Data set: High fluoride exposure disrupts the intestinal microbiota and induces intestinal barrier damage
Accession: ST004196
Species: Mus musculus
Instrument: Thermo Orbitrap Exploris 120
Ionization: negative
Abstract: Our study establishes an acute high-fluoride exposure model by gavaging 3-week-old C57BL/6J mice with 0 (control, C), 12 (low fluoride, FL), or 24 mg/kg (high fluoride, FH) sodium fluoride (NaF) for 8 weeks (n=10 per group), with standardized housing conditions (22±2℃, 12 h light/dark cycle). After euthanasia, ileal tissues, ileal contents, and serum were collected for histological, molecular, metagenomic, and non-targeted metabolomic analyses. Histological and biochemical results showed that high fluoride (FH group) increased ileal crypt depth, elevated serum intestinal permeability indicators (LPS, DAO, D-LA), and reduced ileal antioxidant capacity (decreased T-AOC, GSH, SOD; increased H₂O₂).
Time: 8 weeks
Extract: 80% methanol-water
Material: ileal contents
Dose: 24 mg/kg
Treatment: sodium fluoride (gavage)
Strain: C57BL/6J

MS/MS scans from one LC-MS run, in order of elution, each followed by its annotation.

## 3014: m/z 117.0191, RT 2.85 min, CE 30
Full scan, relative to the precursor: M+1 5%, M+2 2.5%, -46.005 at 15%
59.014 | 8 C2H3O2-; 64.048 | 2; 71.014 | 3; 71.050 | 6; 73.029 | 100 C3H5O2-; 74.024 | 4; 75.008 | 4 C2H3O3-; 99.009 | 11 C4H3O3-
117.019 | 87 C4H5O4- (precursor)
Annotation: The ion is C4H5O4-. (p = 1.00)

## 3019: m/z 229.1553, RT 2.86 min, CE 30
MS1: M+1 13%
66.998 | 1; 93.995 | 1; 116.072 | 22 C5H10NO2-; 129.103 | 1; 185.165 | 31 C10H21N2O-; 229.155 | 100 C11H21N2O3- (precursor)
Annotation: C11H21N2O3-; most likely C11H22N2O3 as [M-H]-. No structure assigned. Class: Carboxylic acids and derivatives. (p = 1.00).
Chance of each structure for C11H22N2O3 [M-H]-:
Leucylvaline, CC(C)CC(N)C(=O)NC(C(=O)O)C(C)C: 0.27
H-Ile-Val-OH, CCC(C)C(N)C(=O)NC(C(=O)O)C(C)C: 0.12
none of these: 0.61

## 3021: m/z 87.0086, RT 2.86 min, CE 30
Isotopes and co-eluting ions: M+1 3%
41.003 | 2 C2HO-; 43.019 | 6 C2H3O-; 44.014 | 1; 59.014 | 1 C2H3O2-; 87.009 | 100 C3H3O3- (precursor)
Annotation: The ion is C3H3O3-. (p = 1.00)

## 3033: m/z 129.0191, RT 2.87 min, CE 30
41.998 | 3; 44.998 | 10 CHO2-; 57.035 | 4; 63.891 | 2; 73.029 | 4 C3H5O2-; 85.029 | 100 C4H5O2-; 88.040 | 6; 101.024 | 11 C4H5O3-
104.942 | 2; 129.019 | 49 C5H5O4- (precursor)
Annotation: The ion is C5H5O4-. Possibly formed in the source. (p = 1.00)

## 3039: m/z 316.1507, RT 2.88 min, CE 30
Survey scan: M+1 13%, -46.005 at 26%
70.948 | 6; 74.025 | 31 C2H4NO2-; 80.965 | 8; 81.000 | 6; 81.922 | 6; 128.035 | 74 C5H6NO3-; 128.072 | 19 C6H10NO2-; 130.087 | 60 C6H12NO2-
141.067 | 12 C6H9N2O2-; 167.045 | 9 C7H7N2O3-; 180.102 | 10 C10H14NO2-; 185.057 | 50 C7H9N2O4-; 187.108 | 33 C8H15N2O3-; 197.130 | 30 C10H17N2O2-; 219.978 | 7; 223.109 | 90 C11H15N2O3-
241.117 | 33; 254.150 | 64 C12H20N3O3-; 272.915 | 7; 281.113 | 46 C13H17N2O5-; 298.140 | 100 C13H20N3O5-; 316.151 | 86 C13H22N3O6- (precursor)
Annotation: The ion is C13H22N3O6-. (p = 1.00)

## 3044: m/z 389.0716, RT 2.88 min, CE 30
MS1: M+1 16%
57.035 | 8 C3H5O-; 59.014 | 5 C2H3O2-; 74.048 | 4; 85.029 | 100 C4H5O2-; 125.873 | 5; 128.035 | 13; 129.019 | 11 C5H5O4-; 143.902 | 4
146.046 | 5; 147.030 | 19 C5H7O5-; 191.019 | 11 C6H7O7-; 197.046 | 6 C9H9O5-; 209.030 | 7 C6H9O8-; 225.834 | 5
Annotation: C15H17O12-; most likely C15H18O12 as [M-H]-. No structure assigned. (p = 0.98).
Chance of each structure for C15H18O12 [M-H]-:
COc1cc(C(=O)OC(C(=O)O)C(O)C(O)C(O)C(=O)O)cc(OC)c1O (in silico): 0.21
none of these: 0.79

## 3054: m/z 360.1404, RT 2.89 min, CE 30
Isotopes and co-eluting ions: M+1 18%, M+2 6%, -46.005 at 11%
50.918 | 11; 109.017 | 14 C5H3NO2-•; 113.026 | 9; 113.036 | 35 C4H5N2O2-; 130.088 | 20 C6H12NO2-; 131.046 | 78 C4H7N2O3-; 145.062 | 16 C5H9N2O3-; 165.926 | 9
166.087 | 19 C9H12NO2-; 184.098 | 14 C9H14NO3-; 196.062 | 18 C9H10NO4-; 210.076 | 100 C10H12NO4-; 228.088 | 29 C10H14NO5-; 231.887 | 8
Annotation: The ion is C14H22N3O8-. Class: Polypeptides. (p = 0.99)

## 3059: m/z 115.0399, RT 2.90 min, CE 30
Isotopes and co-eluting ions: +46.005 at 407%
55.990 | 8; 59.014 | 23 C2H3O2-; 71.050 | 32 C4H7O-; 74.025 | 12; 115.040 | 100 C5H7O3- (precursor)
Annotation: C5H7O3-; most likely C5H8O3 as [M-H]-. No structure assigned. (p = 0.99).
Chance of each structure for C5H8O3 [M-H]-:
5-oxopentanoate, O=CCCCC(=O)O: 0.22
3-hydroxypent-3-enoic acid, CC=C(O)CC(=O)O: 0.09
4-hydroxypent-2-enoic acid, CC(O)C=CC(=O)O: 0.03
none of these: 0.66

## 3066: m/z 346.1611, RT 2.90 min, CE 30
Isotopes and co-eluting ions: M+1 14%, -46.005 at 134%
74.025 | 5 C2H4NO2-; 113.035 | 24 C4H5N2O2-; 118.051 | 7 C4H8NO3-; 131.046 | 5 C4H7N2O3-; 139.088 | 5 C7H11N2O-; 162.838 | 5; 169.098 | 5 C8H13N2O2-; 179.119 | 5 C10H15N2O-
187.108 | 5 C8H15N2O3-; 205.098 | 11 C11H13N2O2-; 222.125 | 11 C11H16N3O2-; 223.108 | 17 C11H15N2O3-; 227.103 | 12 C10H15N2O4-; 231.134 | 4; 240.135 | 18 C11H18N3O3-; 267.098 | 100 C12H15N2O5-
284.125 | 38 C12H18N3O5-; 298.140 | 5 C13H20N3O5-; 300.034 | 4; 311.124 | 36 C14H19N2O6-; 328.150 | 28 C14H22N3O6-; 346.158 | 7 C14H24N3O7- (precursor)
Annotation: The ion is C14H24N3O7-. Class: Polypeptides. (p = 1.00)

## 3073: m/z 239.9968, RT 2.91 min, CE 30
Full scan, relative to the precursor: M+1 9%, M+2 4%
79.957 | 8; 160.040 | 100 C9H6NO2-; 239.997 | 77 C9H6NO5S- (precursor)
Annotation: C9H6NO5S-; most likely C9H7NO5S as [M-H]-. No structure assigned. (p = 0.90)

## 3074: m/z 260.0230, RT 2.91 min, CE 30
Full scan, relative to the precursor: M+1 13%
74.883 | 3; 79.957 | 16; 80.965 | 10 HO3S-; 122.061 | 4 C7H8NO-; 130.087 | 12; 136.077 | 10 C8H10NO-; 181.050 | 16 C9H9O4-; 197.130 | 5
199.006 | 4 C8H7O4S-; 200.005 | 4; 216.034 | 17 C8H10NO4S-; 221.842 | 13; 223.839 | 6; 241.119 | 11; 260.023 | 100 C9H10NO6S- (precursor)
Annotation: The ion is C9H10NO6S-. (p = 0.97)

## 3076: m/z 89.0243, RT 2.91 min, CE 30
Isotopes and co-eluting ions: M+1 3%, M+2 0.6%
41.003 | 1 C2HO-; 43.019 | 14 C2H3O-; 59.014 | 3 C2H3O2-; 60.993 | 5 CHO3-; 71.014 | 1 C3H3O2-; 87.009 | 1; 89.024 | 100 C3H5O3- (precursor)
Annotation: The ion is C3H5O3-. Possibly formed in the source. (p = 1.00)

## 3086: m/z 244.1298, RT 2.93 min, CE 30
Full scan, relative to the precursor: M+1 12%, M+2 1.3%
73.041 | 2; 79.957 | 6; 80.965 | 3; 87.056 | 14 C3H7N2O-; 113.035 | 29 C4H5N2O2-; 130.087 | 100 C6H12NO2-; 140.072 | 5 C7H10NO2-; 143.119 | 35 C7H15N2O-
156.103 | 2; 166.087 | 3; 183.114 | 15 C9H15N2O2-; 187.108 | 3; 198.077 | 2; 200.002 | 4; 200.140 | 62 C9H18N3O2-; 210.077 | 13
227.103 | 24 C10H15N2O4-; 229.989 | 3; 244.130 | 94 C10H18N3O4- (precursor)
Annotation: C10H18N3O4-; most likely C10H19N3O4 as [M-H]-. No structure assigned. Class: Carboxylic acids and derivatives. (p = 0.97).
Chance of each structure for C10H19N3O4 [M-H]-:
Gly-Gly-Leu, CC(C)CC(NC(=O)CNC(=O)CN)C(=O)O: 0.10
Gly-Gly-Ile, CCC(C)C(NC(=O)CNC(=O)CN)C(=O)O: 0.04
none of these: 0.86

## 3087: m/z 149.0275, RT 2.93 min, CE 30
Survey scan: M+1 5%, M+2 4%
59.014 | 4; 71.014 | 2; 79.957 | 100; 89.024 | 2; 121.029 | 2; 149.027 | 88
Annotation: C5H9O3S-; most likely C5H10O3S as [M-H]-. No structure assigned. Class: Organic sulfonic acids and derivatives. (p = 0.99).
Chance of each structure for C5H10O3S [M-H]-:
pent-2-ene-1-sulfonic acid, CCC=CCS(=O)(=O)O: 0.09
2-methylbut-2-ene-1-sulfonic acid, CC=C(C)CS(=O)(=O)O: 0.06
3-methylbut-2-ene-1-sulfonic acid, CC(C)=CCS(=O)(=O)O: 0.04
none of these: 0.81

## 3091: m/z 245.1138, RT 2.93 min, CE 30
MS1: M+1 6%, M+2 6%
79.957 | 18; 80.965 | 5; 109.017 | 6; 113.035 | 27 C4H5N2O2-; 130.087 | 100 C6H12NO2-; 131.091 | 6; 140.071 | 17 C7H10NO2-; 140.108 | 4
143.119 | 3; 144.122 | 4; 156.103 | 10 C8H14NO2-; 166.087 | 12 C9H12NO2-; 183.093 | 2; 183.114 | 56 C9H15N2O2-; 184.097 | 4; 201.143 | 7
210.077 | 47 C10H12NO4-; 227.103 | 85 C10H15N2O4-; 229.989 | 9
Annotation: C10H17N2O5-; most likely C10H18N2O5 as [M-H]-. No structure assigned. Class: Carboxylic acids and derivatives. (p = 0.98).
Chance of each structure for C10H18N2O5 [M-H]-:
aspartylleucine, CC(C)CC(NC(=O)C(N)CC(=O)O)C(=O)O: 0.16
Asp-Ile, CCC(C)C(NC(=O)C(N)CC(=O)O)C(=O)O: 0.14
none of these: 0.70

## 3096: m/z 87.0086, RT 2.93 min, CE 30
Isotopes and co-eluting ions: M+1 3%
41.003 | 1 C2HO-; 43.019 | 6 C2H3O-; 44.014 | 1; 59.014 | 1 C2H3O2-; 87.009 | 100 C3H3O3- (precursor)
Annotation: The ion is C3H3O3-. (p = 1.00)

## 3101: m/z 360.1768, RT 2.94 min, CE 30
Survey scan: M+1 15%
74.025 | 17 C2H4NO2-; 109.017 | 7; 113.036 | 10 C4H5N2O2-; 115.051 | 8 C4H7N2O2-; 118.051 | 15 C4H8NO3-; 128.035 | 35 C5H6NO3-; 128.071 | 8 C6H10NO2-; 130.087 | 10 C6H12NO2-
131.046 | 21 C4H7N2O3-; 145.062 | 16 C5H9N2O3-; 146.045 | 9 C5H8NO4-; 187.109 | 29 C8H15N2O3-; 196.061 | 12 C9H10NO4-; 197.129 | 11 C10H17N2O2-; 210.077 | 26 C10H12NO4-; 223.109 | 71 C11H15N2O3-
241.119 | 24 C11H17N2O4-; 254.150 | 44 C12H20N3O3-; 259.130 | 7 C11H19N2O5-; 298.141 | 84 C13H20N3O5-; 316.150 | 100 C13H22N3O6-; 360.177 | 56 C15H26N3O7- (precursor)
Annotation: C15H26N3O7-; most likely C15H27N3O7 as [M-H]-. No structure assigned. (p = 0.99)

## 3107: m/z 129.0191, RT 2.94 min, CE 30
44.998 | 11 CHO2-; 73.029 | 3; 85.029 | 100 C4H5O2-; 88.040 | 3; 101.024 | 10 C4H5O3-; 129.019 | 51 C5H5O4- (precursor)
Annotation: C5H5O4-; most likely C5H6O4 as [M-H]-. No structure assigned. (p = 0.97).
Chance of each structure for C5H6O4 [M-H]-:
Citraconic acid, CC(=CC(=O)O)C(=O)O: 0.34
2-methyl-3,4-dioxobutanoic acid, CC(C(=O)O)C(=O)C=O: 0.07
O=C1CCC(C(=O)O)O1: 0.04
2,5-dioxopentanoic acid, O=CCCC(=O)C(=O)O: 0.04
none of these: 0.51

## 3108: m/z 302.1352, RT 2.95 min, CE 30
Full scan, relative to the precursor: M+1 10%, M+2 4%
80.965 | 3; 112.040 | 3; 130.087 | 4 C6H12NO2-; 138.092 | 2; 169.098 | 2; 223.109 | 10 C11H15N2O3-; 267.098 | 100 C12H15N2O5-; 267.136 | 3
268.099 | 3; 284.124 | 16 C12H18N3O5-
Annotation: C12H20N3O6-; most likely C12H21N3O6 as [M-H]-. No structure assigned. Class: Polypeptides. (p = 0.98).
Chance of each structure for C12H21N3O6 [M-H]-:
Asp-Gly-Leu, CC(C)CC(NC(=O)CNC(=O)C(N)CC(=O)O)C(=O)O: 0.18
Asp-Gly-Ile, CCC(C)C(NC(=O)CNC(=O)C(N)CC(=O)O)C(=O)O: 0.08
none of these: 0.74

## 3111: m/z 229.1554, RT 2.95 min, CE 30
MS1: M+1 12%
79.957 | 1; 80.965 | 1; 82.066 | 2 C5H8N-; 100.076 | 1; 116.072 | 21 C5H10NO2-; 129.103 | 1; 148.040 | 1; 149.044 | 2
156.894 | 1; 185.166 | 31 C10H21N2O-; 185.884 | 1; 185.926 | 1; 229.155 | 100 C11H21N2O3- (precursor)
Annotation: C11H21N2O3-; most likely C11H22N2O3 as [M-H]-. No structure assigned. Class: Carboxylic acids and derivatives. (p = 0.98).
Chance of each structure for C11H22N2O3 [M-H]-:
Leucylvaline, CC(C)CC(N)C(=O)NC(C(=O)O)C(C)C: 0.27
H-Ile-Val-OH, CCC(C)C(N)C(=O)NC(C(=O)O)C(C)C: 0.12
none of these: 0.61
